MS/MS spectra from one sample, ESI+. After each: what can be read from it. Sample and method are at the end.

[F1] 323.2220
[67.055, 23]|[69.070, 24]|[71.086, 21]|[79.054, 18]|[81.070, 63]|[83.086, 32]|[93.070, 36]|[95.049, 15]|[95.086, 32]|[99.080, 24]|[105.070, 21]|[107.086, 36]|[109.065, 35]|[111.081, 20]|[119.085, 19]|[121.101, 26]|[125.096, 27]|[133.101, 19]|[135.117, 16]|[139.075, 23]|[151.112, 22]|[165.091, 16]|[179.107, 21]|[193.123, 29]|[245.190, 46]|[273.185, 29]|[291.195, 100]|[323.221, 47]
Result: Main product ions: 109.065 C7H9O+, 107.086 C8H11+, 93.070 C7H9+, 81.070 C6H9+. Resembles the [M+H-H2O]+ spectrum of FA 18:3;O2 (m/z 293.2111); the precursor differs by +CH2O. That gives C19H31O4+. The link is tentative. Elutes at 7.6 min.

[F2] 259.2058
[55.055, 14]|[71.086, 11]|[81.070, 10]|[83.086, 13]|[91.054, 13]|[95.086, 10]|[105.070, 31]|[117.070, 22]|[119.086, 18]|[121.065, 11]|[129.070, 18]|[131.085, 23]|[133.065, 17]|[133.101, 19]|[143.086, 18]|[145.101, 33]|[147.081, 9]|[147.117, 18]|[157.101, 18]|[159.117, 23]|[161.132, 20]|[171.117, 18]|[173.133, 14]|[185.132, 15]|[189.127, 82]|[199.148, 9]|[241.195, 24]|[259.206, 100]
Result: Ion formula C18H27O+; adduct and structure open. Elutes at 7.5 min.

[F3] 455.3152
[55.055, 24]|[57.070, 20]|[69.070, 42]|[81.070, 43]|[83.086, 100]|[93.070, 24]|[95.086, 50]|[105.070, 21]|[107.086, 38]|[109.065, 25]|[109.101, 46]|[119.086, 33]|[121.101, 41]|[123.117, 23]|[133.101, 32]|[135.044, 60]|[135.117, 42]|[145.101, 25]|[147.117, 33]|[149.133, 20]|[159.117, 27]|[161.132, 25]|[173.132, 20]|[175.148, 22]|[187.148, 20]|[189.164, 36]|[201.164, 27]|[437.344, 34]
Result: Fragment formulas: 135.044 C8H7O2+, 83.086 C6H11+. Ion C29H43O4+, likely [M+H]+ of C29H42O4; structure open. Elutes at 7.5 min.

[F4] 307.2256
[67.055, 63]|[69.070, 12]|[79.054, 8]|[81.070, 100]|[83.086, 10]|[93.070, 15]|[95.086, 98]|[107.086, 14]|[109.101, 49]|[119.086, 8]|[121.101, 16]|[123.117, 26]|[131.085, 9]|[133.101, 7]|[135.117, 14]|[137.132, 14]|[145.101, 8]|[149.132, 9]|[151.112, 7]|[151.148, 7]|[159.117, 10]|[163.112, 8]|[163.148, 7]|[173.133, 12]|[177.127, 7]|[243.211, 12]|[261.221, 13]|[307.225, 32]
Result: Main product ions: 95.086 C7H11+, 81.070 C6H9+, 67.055 C5H7+. Formula only (level 4): C19H30O3, [M+H]+. Elutes at 7.6 min.

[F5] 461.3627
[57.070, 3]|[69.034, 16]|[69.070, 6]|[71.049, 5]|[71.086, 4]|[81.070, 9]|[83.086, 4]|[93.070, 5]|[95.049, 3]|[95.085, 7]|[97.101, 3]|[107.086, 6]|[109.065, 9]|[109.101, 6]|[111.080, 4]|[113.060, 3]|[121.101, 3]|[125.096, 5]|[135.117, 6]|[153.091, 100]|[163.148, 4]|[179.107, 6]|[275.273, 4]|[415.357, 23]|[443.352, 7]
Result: Peaks explained: 415.357 C28H47O2+, 153.091 C9H13O2+, 109.065 C7H9O+, 69.034 C4H5O+. Ion formula C29H49O4+; adduct and structure open. Elutes at 7.7 min.

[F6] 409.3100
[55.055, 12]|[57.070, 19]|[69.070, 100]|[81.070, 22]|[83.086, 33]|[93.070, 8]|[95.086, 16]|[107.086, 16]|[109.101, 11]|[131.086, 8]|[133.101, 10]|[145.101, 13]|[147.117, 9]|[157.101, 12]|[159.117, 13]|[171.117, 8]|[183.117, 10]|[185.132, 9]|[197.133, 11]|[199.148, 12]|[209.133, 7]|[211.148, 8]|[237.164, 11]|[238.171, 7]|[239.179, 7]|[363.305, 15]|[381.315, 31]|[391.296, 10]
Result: Peaks explained: 381.315 C27H41O+, 83.086 C6H11+, 69.070 C5H9+. Ion formula C28H41O2+; adduct and structure open. Elutes at 7.7 min.

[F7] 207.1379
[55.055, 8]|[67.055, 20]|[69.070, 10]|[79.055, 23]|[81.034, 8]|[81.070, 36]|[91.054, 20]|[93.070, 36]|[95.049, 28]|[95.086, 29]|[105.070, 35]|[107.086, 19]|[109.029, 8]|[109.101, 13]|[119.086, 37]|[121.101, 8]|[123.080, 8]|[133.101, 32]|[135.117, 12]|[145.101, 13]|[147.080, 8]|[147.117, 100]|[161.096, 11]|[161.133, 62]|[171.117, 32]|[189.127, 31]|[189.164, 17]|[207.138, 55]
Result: Fragment formulas: 161.133 C12H17+, 119.086 C9H11+. Ion formula C13H19O2+; adduct and structure open. Elutes at 7.6 min.

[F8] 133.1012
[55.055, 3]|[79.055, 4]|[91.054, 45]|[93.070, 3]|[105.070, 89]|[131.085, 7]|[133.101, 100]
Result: Assigned ions: 105.070 C8H9+, 91.054 C7H7+, 79.055 C6H7+. Ion formula C10H13+; adduct and structure open. Elutes at 7.6 min.

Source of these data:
Source given for the study: environmental samples
Instrument: Q Exactive
Sample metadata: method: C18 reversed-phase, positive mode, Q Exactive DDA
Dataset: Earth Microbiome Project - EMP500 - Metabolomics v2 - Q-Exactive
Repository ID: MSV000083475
